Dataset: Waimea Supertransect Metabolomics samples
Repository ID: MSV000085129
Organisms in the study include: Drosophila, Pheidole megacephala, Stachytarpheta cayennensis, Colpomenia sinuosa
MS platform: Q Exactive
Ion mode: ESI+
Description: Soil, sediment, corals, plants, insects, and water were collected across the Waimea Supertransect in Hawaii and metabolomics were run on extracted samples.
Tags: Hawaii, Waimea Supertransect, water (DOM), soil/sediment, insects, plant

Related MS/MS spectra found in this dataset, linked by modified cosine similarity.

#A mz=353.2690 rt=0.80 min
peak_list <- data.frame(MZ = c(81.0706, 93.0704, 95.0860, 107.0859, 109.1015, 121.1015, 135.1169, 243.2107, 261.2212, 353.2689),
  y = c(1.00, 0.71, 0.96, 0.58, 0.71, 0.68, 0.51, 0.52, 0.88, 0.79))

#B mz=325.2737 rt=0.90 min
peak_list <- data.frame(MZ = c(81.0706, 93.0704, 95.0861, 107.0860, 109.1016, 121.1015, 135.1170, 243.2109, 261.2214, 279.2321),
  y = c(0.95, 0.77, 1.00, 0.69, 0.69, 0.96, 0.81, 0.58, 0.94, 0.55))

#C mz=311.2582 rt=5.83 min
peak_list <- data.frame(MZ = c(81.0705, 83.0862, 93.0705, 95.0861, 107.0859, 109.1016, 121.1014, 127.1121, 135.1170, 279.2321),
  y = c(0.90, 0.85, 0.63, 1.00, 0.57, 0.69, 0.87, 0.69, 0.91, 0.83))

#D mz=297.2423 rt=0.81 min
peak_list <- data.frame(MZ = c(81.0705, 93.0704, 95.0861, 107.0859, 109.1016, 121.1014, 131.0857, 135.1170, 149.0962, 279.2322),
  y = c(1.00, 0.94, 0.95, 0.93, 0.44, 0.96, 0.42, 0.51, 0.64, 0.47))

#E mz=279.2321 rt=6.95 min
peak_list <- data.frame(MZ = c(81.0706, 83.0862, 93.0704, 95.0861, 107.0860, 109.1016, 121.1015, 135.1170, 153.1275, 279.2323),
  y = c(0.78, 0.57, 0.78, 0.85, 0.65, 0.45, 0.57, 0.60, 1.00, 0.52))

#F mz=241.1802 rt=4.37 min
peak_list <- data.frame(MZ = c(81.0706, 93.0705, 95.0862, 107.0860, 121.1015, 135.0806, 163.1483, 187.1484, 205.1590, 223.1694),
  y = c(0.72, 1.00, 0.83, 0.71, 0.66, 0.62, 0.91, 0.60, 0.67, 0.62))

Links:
A vs B: delta m/z 27.9954, +CO
A vs D: delta m/z 56.0267, +C3H4O
B vs C: delta m/z 14.0154, +CH2
B vs E: delta m/z 46.0416, +C2H6O
D vs F: delta m/z 56.0621, +C4H8

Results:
A: Lipid MG 18:3 (C21H36O4, [M+H]+); chains and positions are not fixed.
B: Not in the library, but it fragments like FA 18:3 ethyl ester offset by +18.0106 = +H2O. Ion formula C20H37O3+. The link is tentative.
D: The ion is C18H33O3+. Confidence 1.00.
C: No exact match. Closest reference: FA 16:1 methyl ester ([M+H]+ 269.2475), shifted by +42.0106 (+C2H2O). So [M+H]+ of C19H34O3. The formula is firmer than the structure.
E: The ion is C18H31O2+. Likely class: Fatty Acyls.
F: The ion is C14H25O3+. Confidence 1.00.
